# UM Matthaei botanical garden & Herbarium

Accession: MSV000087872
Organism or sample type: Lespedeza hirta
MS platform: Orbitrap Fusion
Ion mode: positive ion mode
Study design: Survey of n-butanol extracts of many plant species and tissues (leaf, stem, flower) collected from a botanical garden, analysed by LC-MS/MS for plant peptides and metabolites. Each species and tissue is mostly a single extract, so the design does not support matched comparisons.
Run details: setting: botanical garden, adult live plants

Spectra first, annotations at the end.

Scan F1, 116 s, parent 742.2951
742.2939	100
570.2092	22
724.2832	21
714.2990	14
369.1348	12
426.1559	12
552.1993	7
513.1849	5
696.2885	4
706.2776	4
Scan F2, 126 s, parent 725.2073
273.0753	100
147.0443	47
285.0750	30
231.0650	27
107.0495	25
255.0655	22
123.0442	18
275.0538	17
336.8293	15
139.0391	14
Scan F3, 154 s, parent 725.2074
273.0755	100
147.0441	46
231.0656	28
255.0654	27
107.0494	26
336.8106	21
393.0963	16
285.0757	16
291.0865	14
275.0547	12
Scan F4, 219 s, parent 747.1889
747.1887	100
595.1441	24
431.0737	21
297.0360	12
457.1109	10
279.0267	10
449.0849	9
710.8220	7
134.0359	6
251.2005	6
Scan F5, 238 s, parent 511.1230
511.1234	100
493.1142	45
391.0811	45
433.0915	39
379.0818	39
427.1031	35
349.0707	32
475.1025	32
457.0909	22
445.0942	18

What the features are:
F1 (742.2951): C39H39F3N7O5+ fits the precursor and fragments; [M+H]+ of C39H38F3N7O5. Structure not assigned.
Assigned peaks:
  742.2939: precursor
  724.2832: C39H37F3N7O4+ (H2O lost)
  714.2990: C38H39F3N7O4+ (CO lost)
  706.2776: C39H35F3N7O3+ (2 H2O lost)
  426.1559: C24H20N5O3+
F2 (725.2073): C36H37O16+; most likely C36H36O16 as [M+H]+. No structure assigned. Estimated probability 0.98.
Possible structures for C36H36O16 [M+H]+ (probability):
  OCC1OC(OC2Cc3c(O)cc(O)c(C4c5c(O)cc(O)cc5OC(c5ccc(O)cc5)C4O)c3OC2c2ccc(O)c(O)c2)C(O)C(O)C1O (0.09)
  OCC1OC(OC2C(c3ccc(O)cc3)Oc3cc(O)cc(O)c3C2c2c(O)cc(O)c3c2OC(c2ccc(O)c(O)c2)C(O)C3)C(O)C(O)C1O (0.04)
  none of these (0.87)
Assigned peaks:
  285.0750: C16H13O5+
  273.0753: C15H13O5+
  255.0655: C15H11O4+
  231.0650: C13H11O4+
  147.0443: C9H7O2+
  139.0391: C7H7O3+
  123.0442: C7H7O2+
  107.0495: C7H7O+
F3 (725.2074): C36H37O16+; most likely C36H36O16 as [M+H]+. No structure assigned. Class: Flavonoids. Estimated probability 0.96.
Possible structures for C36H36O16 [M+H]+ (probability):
  OCC1OC(OC2Cc3c(O)cc(O)c(C4c5c(O)cc(O)cc5OC(c5ccc(O)cc5)C4O)c3OC2c2ccc(O)c(O)c2)C(O)C(O)C1O (0.09)
  OCC1OC(OC2C(c3ccc(O)cc3)Oc3cc(O)cc(O)c3C2c2c(O)cc(O)c3c2OC(c2ccc(O)c(O)c2)C(O)C3)C(O)C(O)C1O (0.04)
  none of these (0.87)
Assigned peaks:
  393.0963: C22H17O7+
  291.0865: C15H15O6+
  285.0757: C16H13O5+
  275.0547: C14H11O6+
  273.0755: C15H13O5+
  255.0654: C15H11O4+
  231.0656: C13H11O4+
  147.0441: C9H7O2+
  107.0494: C7H7O+
F4 (747.1889): C36H36NaO16+; most likely C36H36O16 as [M+Na]+. No structure assigned.
Assigned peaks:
  747.1887: precursor
  457.1109: C21H22NaO10+
  449.0849: C22H18NaO9+
  431.0737: C22H16NaO8+
  279.0267: C14H8NaO5+
  251.2005: C16H27O2+
  134.0359: C8H6O2+•
F5 (511.1230): Ion formula C26H23O11+; adduct and structure open.
Assigned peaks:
  511.1234: precursor
  493.1142: C26H21O10+ (H2O lost)
  475.1025: C26H19O9+ (2 H2O lost)
  457.0909: C26H17O8+ (3 H2O lost)
  433.0915: C24H17O8+ (C2H6O3 lost)
  427.1031: C22H19O9+ (C4H4O2 lost)
  391.0811: C22H15O7+ (C4H8O4 lost)
  379.0818: C21H15O7+ (C5H8O4 lost)
  349.0707: C20H13O6+ (C6H10O5 lost)
